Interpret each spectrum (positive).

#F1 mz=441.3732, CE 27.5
55.055=15.60 C4H7+
67.055=22.40 C5H7+
69.071=23.30 C5H9+
79.055=17.20 C6H7+
81.071=74.71 C6H9+
91.055=14.70 C7H7+
93.071=38.21 C7H9+
95.086=100.00 C7H11+
105.070=32.69 C8H9+
107.086=76.42 C8H11+
109.102=56.01 C8H13+
119.086=45.80 C9H11+
121.101=45.70 C9H13+
123.117=31.81 C9H15+
131.086=13.00 C10H11+
133.101=34.01 C10H13+
135.117=41.70 C10H15+
137.133=20.50 C10H17+
145.102=19.10 C11H13+
147.117=31.20 C11H15+
149.133=20.70 C11H17+
159.117=23.71 C12H15+
161.133=24.60 C12H17+
163.148=20.50 C12H19+
173.133=11.60 C13H17+
175.149=17.30 C13H19+
189.164=23.21 C14H21+
191.180=60.01 C14H23+
201.164=12.40 C15H21+
203.180=20.00 C15H23+
297.257=19.80
315.268=12.60
327.304=23.80
355.302=11.30
423.365=17.10
441.375=35.60 precursor
ID: C30H49O2+; most likely C30H48O2 as [M+H]+. No structure assigned. Class: Prenol lipids. Estimated probability 0.78.
Chance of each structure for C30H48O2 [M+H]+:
Soyaspongenol C, CC1(C)C=CC2(C)CCC3(C)C(=CCC4C5(C)CCC(O)C(C)(CO)C5CCC43C)C2C1 0.08
betulone, C=C(C)C1CCC2(CO)CCC3(C)C(CCC4C5(C)CCC(=O)C(C)(C)C5CCC43C)C12 0.08
allobetulone, CC1(C)CCC23CCC4(C)C(CCC5C6(C)CCC(=O)C(C)(C)C6CCC54C)C2C1OC3 0.06
other 0.78

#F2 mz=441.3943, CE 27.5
55.055=53.08 C4H7+
57.034=17.90 C3H5O+
57.071=55.62 C4H9+
67.055=27.10 C5H7+
69.071=72.90 C5H9+
71.086=33.79 C5H11+
79.055=12.70 C6H7+
81.071=54.79 C6H9+
83.086=44.41 C6H11+
85.102=18.20 C6H13+
91.055=8.20 C7H7+
93.070=24.10 C7H9+
95.086=65.72 C7H11+
97.065=8.00 C6H9O+
97.102=29.49 C7H13+
105.070=12.90 C8H9+
107.086=28.59 C8H11+
109.102=46.70 C8H13+
111.081=9.90 C7H11O+
111.117=11.40 C8H15+
119.086=22.00 C9H11+
121.102=33.20 C9H13+
123.117=15.10 C9H15+
125.096=11.00 C8H13O+
133.101=15.00 C10H13+
135.117=26.61 C10H15+
137.133=8.00 C10H17+
145.102=8.80 C11H13+
147.117=10.90 C11H15+
149.133=14.60 C11H17+
159.117=7.40 C12H15+
161.133=8.00 C12H17+
163.148=7.60 C12H19+
349.347=19.40 C24H45O+ (loss of C3H8O3)
423.384=19.80 C27H51O3+ (loss of H2O)
441.393=100.00 precursor
ID: C27H53O4+; most likely C27H52O4 as [M+H]+. No structure assigned. Estimated probability 0.97.

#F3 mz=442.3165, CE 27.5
55.055=3.90
56.050=2.50
57.034=2.10
57.071=13.40 C4H9+
67.055=5.10 C5H7+
69.071=4.80 C5H9+
71.086=11.60 C5H11+
81.071=9.90 C6H9+
83.086=4.70 C6H11+
84.045=100.00 C4H6NO+
85.029=14.79 C4H5O2+
85.102=4.80 C6H13+
89.060=2.60
93.070=4.20 C7H9+
95.086=12.70 C7H11+
103.040=13.70 C4H7O3+
107.086=3.50
109.101=5.10 C8H13+
119.086=2.60
123.117=2.20
126.055=33.01 C6H8NO2+
156.065=2.30
168.066=3.50
186.076=15.20 C8H12NO4+
204.087=14.10 C8H14NO5+
239.237=5.00 C16H31O+
365.267=2.50
424.304=3.10
442.315=9.80 precursor
ID: Ion formula C24H44NO6+; adduct and structure open. Estimated probability 1.00.
Chance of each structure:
CCCCCCCCCCCCCCCC(=O)N(C(C)=O)C1C(O)OC(CO)C(O)C1O as [M+H-H2O]+ (in silico) 0.10
CCCCCCCCCCCCCCCC(=O)OCC(O)COC(=O)C1CCC(=O)N1 as [M+H]+ 0.03
other 0.87

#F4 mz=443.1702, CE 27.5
79.055=10.00 C6H7+
81.071=9.40 C6H9+
91.055=11.30 C7H7+
93.070=8.00 C7H9+
95.086=7.80 C7H11+
105.070=15.30 C8H9+
107.049=10.70 C7H7O+
107.086=6.70 C8H11+
115.054=9.80 C9H7+
119.086=10.10 C9H11+
123.044=9.60 C7H7O2+
125.060=6.80 C7H9O2+
128.062=7.40
129.070=6.70 C10H9+
137.060=7.50 C8H9O2+
147.080=9.20 C10H11O+
151.075=17.00 C9H11O2+
153.055=9.70 C8H9O3+
159.080=8.50 C11H11O+
161.060=12.30 C10H9O2+
167.070=100.00 C9H11O3+
175.076=46.90 C11H11O2+
187.075=18.30 C12H11O2+
219.081=12.10 C16H11O+
231.081=7.40 C17H11O+
239.092=11.30 C12H15O5+
247.076=6.70 C17H11O2+
277.086=8.00 C18H13O3+
291.102=10.10 C19H15O3+
319.097=8.40
321.112=10.00 C20H17O4+
339.123=89.99 C20H19O5+
340.130=20.30
351.123=20.00 C21H19O5+ (loss of C3H8O3)
352.132=12.50 C21H20O5+•
383.150=9.70 C22H23O6+ (loss of C2H4O2)
ID: C24H27O8+; most likely C24H26O8 as [M+H]+. No structure assigned. Estimated probability 0.71.

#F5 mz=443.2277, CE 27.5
55.019=28.49 C3H3O+
55.055=38.21 C4H7+
67.055=47.29 C5H7+
69.071=85.89 C5H9+
79.055=34.01 C6H7+
81.034=29.91 C5H5O+
81.071=63.82 C6H9+
85.029=53.52 C4H5O2+
91.055=49.10 C7H7+
93.070=69.58 C7H9+
95.086=100.00 C7H11+
99.081=62.50 C6H11O+
105.070=59.42 C8H9+
107.050=37.99 C7H7O+
107.086=72.61 C8H11+
109.102=45.61 C8H13+
111.081=57.62 C7H11O+
111.117=49.29 C8H15+
119.086=60.50 C9H11+
121.102=79.39 C9H13+
123.117=33.69 C9H15+
133.101=50.20 C10H13+
135.117=34.50 C10H15+
145.101=36.30 C11H13+
147.117=27.49 C11H15+
159.117=26.81 C12H15+
163.148=44.19 C12H19+
165.091=31.40 C10H13O2+
167.071=61.18 C9H11O3+
175.076=28.20 C11H11O2+
175.149=32.01 C13H19+
177.164=29.00 C13H21+
201.164=27.49 C15H21+
285.184=31.10
339.123=62.01
443.227=38.50 precursor
ID: C22H35O9+; most likely C22H34O9 as [M+H]+. No structure assigned. Estimated probability 0.94.

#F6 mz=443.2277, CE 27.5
55.019=28.49 C3H3O+
55.055=38.21 C4H7+
67.055=47.29 C5H7+
69.071=85.89 C5H9+
79.055=34.01 C6H7+
81.034=29.91 C5H5O+
81.071=63.82 C6H9+
85.029=53.52 C4H5O2+
91.055=49.10 C7H7+
93.070=69.58 C7H9+
95.086=100.00 C7H11+
99.081=62.50 C6H11O+
105.070=59.42 C8H9+
107.050=37.99 C7H7O+
107.086=72.61 C8H11+
109.102=45.61 C8H13+
111.081=57.62 C7H11O+
111.117=49.29 C8H15+
119.086=60.50 C9H11+
121.102=79.39 C9H13+
123.117=33.69 C9H15+
133.101=50.20 C10H13+
135.117=34.50 C10H15+
145.101=36.30 C11H13+
147.117=27.49 C11H15+
159.117=26.81 C12H15+
163.148=44.19 C12H19+
165.091=31.40 C10H13O2+
167.071=61.18 C9H11O3+
175.076=28.20 C11H11O2+
175.149=32.01 C13H19+
177.164=29.00 C13H21+
201.164=27.49 C15H21+
285.184=31.10
339.123=62.01
443.227=38.50 precursor
ID: C22H35O9+; most likely C22H34O9 as [M+H]+. No structure assigned. Estimated probability 0.94.

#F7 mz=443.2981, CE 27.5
60.057=5.50
69.071=8.80 C5H9+
70.066=23.60 C4H8N+
72.082=4.80 C4H10N+
84.045=2.40
86.097=100.00 C5H12N+
102.056=4.80 C4H8NO2+
112.087=3.20
115.087=3.70
116.071=9.80 C5H10NO2+
128.107=16.10 C7H14NO+
130.098=3.00
156.113=8.20 C7H14N3O+
158.093=5.70 C6H12N3O2+
175.119=17.10 C6H15N4O2+
271.176=10.40 C12H23N4O3+
326.136=4.30
443.298=87.89 precursor
ID: C20H39N6O5+; most likely C20H38N6O5 as [M+H]+. No structure assigned. Estimated probability 0.99.
Chance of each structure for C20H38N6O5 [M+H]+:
Leupeptin acid, CC(=O)NC(CC(C)C)C(=O)NC(CC(C)C)C(=O)NC(CCCN=C(N)N)C(=O)O 0.30
other 0.70

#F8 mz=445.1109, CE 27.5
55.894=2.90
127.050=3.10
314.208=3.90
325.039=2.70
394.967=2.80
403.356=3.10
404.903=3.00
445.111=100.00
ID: Unknown.

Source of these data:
Species named by the depositors: Arundina graminifolia
Mass spectrometer: Q Exactive
Data set: Reference metabolome of Arundina graminifolia, several tissues, redundant spectra removed
